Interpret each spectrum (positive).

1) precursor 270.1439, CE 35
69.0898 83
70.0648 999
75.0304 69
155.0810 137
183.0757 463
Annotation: Likely formula C12H19N3O4 ([M+H]+, ion C12H20N3O4+). Class: Carboxylic acids and derivatives. Eluted at 4.8 min.

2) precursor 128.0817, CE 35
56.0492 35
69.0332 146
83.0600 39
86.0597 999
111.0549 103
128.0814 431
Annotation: Composition C5H10N3O+; not identified further. Eluted at 4.9 min.
Candidates, with the chance of each: 4-guanidinobutanoic acid, NC(N)=NCCCC(=O)O as [M+H-H2O]+: 7%; NC1=NCCCC(=O)N1 as [M+H]+ (in silico): 4%; other: 89%

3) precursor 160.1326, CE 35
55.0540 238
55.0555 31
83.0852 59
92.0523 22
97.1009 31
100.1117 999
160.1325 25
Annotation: Composition C8H18NO2+; not identified further. Eluted at 5.6 min.

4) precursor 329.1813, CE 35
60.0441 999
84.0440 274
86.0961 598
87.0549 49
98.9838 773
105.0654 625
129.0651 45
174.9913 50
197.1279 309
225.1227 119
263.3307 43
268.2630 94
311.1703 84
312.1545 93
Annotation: Likely formula C14H24N4O5 ([M+H]+, ion C14H25N4O5+). Eluted at 4.9 min.
Candidates for C14H24N4O5 [M+H]+, with the chance of each: CC(C)CC(NC(=O)C1CCC(=O)N1)C(=O)NC(CO)C(N)=O (in silico): 15%; other: 85%

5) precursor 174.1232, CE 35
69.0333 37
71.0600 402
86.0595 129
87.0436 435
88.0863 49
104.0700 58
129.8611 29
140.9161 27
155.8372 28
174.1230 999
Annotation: Likely formula C7H15N3O2 ([M+H]+, ion C7H16N3O2+). Eluted at 5.3 min.
Candidates for C7H15N3O2 [M+H]+, with the chance of each: 4-[[amino(dimethylamino)methylidene]amino]butanoic acid, CN(C)C(N)=NCCCC(=O)O: 13%; other: 87%

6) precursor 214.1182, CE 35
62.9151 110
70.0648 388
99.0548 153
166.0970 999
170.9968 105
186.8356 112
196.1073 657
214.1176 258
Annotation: Fragments: 196.1073 C9H14N3O2+, 166.0970 C8H12N3O+, 70.0648 C4H8N+. Likely formula C9H15N3O3 ([M+H]+, ion C9H16N3O3+). Eluted at 5.3 min.

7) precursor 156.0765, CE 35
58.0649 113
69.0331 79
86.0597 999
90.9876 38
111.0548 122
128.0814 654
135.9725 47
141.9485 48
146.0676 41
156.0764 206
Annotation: Fragment formulas: 128.0814 C5H10N3O+, 111.0548 C5H7N2O+, 86.0597 C4H8NO+. Composition C6H10N3O2+; not identified further. Eluted at 5.7 min.

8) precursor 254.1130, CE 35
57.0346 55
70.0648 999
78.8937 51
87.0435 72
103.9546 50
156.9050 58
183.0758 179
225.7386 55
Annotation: Fragment formulas: 183.0758 C8H11N2O3+, 87.0435 C4H7O2+, 70.0648 C4H8N+. Composition C11H16N3O4+; not identified further. Eluted at 4.8 min.

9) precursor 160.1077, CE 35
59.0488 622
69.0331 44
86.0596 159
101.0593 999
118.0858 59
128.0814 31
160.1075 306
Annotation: Likely formula C6H13N3O2 ([M+H]+, ion C6H14N3O2+). Class: Carboxylic acids and derivatives. Eluted at 4.1 min.
Candidates for C6H13N3O2 [M+H]+, with the chance of each: Guanidinobutyric acid methyl ester, COC(=O)CCCNC(=N)N: 49%; other: 51%

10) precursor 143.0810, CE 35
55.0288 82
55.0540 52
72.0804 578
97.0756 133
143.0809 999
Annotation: Likely formula C6H10N2O2 ([M+H]+, ion C6H11N2O2+). Class: Carboxylic acids and derivatives. Eluted at 4.3 min.
Candidates for C6H10N2O2 [M+H]+, with the chance of each: 4,5,6,7-tetrahydro-1H-1,3-diazepine-2-carboxylic acid, O=C(O)C1=NCCCCN1: 19%; N=C(C(=O)O)N1CCCC1 (in silico): 4%; other: 77%

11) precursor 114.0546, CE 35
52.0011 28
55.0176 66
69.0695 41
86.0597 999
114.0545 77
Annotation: Fragment formulas: 86.0597 C4H8NO+, 55.0176 C3H3O+. Composition C5H8NO2+; not identified further. Eluted at 4.1 min.

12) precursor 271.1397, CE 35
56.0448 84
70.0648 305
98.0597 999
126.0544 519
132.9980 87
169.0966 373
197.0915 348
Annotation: Likely formula C11H18N4O4 ([M+H]+, ion C11H19N4O4+). Class: Carboxylic acids and derivatives. Eluted at 4.5 min.
Candidates for C11H18N4O4 [M+H]+, with the chance of each: CC(NC(=O)C1CCCN1C=O)C(=O)NCC(N)=O (in silico): 15%; other: 85%

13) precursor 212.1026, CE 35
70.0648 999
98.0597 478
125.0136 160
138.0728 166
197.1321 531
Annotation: Assigned ions: 98.0597 C5H8NO+, 70.0648 C4H8N+. Composition C9H14N3O3+; not identified further. Eluted at 4.9 min.

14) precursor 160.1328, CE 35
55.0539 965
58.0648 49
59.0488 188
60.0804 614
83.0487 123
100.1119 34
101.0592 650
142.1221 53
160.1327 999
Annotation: Fragment formulas: 101.0592 C5H9O2+, 55.0539 C4H7+. Composition C8H18NO2+; not identified further. Eluted at 5.3 min.

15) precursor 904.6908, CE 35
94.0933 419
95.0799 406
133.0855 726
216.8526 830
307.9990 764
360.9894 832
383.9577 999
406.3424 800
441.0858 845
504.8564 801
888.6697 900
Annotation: Unassigned. Eluted at 5.5 min.

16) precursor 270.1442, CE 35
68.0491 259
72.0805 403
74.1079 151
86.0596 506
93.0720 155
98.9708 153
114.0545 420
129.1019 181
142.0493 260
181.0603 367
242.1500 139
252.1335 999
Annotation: Peaks explained: 252.1335 C12H18N3O3+, 181.0603 C8H9N2O3+, 142.0493 C6H8NO3+, 114.0545 C5H8NO2+, 86.0596 C4H8NO+, 72.0805 C4H10N+. Likely formula C12H19N3O4 ([M+H]+, ion C12H20N3O4+). Eluted at 4.2 min.

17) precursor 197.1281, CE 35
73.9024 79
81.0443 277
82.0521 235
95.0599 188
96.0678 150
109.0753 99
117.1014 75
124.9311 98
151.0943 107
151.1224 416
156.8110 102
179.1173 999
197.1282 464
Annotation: Fragments: 179.1173 C10H15N2O+, 151.1224 C9H15N2+, 81.0443 C4H5N2+. Likely formula C10H16N2O2 ([M+H]+, ion C10H17N2O2+). Class: Fatty Acyls. Eluted at 4.2 min.
Candidates for C10H16N2O2 [M+H]+, with the chance of each: 7-(1H-imidazol-5-yl)heptanoic acid, O=C(O)CCCCCCc1cnc[nH]1: 48%; 7-(1H-imidazol-2-yl)heptanoic acid, O=C(O)CCCCCCc1ncc[nH]1: 5%; other: 47%

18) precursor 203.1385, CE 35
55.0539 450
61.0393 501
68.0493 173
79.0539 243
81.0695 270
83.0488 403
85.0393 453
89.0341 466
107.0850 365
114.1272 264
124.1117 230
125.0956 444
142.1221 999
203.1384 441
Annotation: Assigned ions: 142.1221 C8H16NO+, 125.0956 C8H13O+, 89.0341 C2H5N2O2+, 85.0393 C3H5N2O+, 83.0488 C5H7O+, 55.0539 C4H7+. Likely formula C9H18N2O3 ([M+H]+, ion C9H19N2O3+). Eluted at 4.1 min.

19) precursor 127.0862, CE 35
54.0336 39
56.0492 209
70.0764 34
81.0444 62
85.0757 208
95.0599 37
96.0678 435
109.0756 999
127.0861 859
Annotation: Peaks explained: 109.0756 C6H9N2+, 56.0492 C3H6N+. Likely formula C6H10N2O ([M+H]+, ion C6H11N2O+). Eluted at 5.8 min.
Candidates for C6H10N2O [M+H]+, with the chance of each: 2-(1-methylimidazol-2-yl)ethanol, Cn1ccnc1CCO: 17%; 2-(1-methylimidazol-4-yl)ethanol, Cn1cnc(CCO)c1: 4%; other: 79%

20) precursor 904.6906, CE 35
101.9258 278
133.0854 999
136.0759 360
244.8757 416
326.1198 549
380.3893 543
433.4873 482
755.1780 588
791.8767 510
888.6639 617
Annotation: No annotation. Eluted at 5.6 min.

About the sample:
Organism or sample type: Homo sapiens
Mass spectrometer: Obitrap ID-X Tribrid
Study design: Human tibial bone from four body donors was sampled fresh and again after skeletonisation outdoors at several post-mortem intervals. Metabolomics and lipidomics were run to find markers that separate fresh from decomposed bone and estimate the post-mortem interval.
Material: tibial bone
Clinical group: deceased body donor
Decomposition stage: Skeletonised
Time: 872 days post-mortem
Method: HILIC, positive ESI, metabolomics
Study: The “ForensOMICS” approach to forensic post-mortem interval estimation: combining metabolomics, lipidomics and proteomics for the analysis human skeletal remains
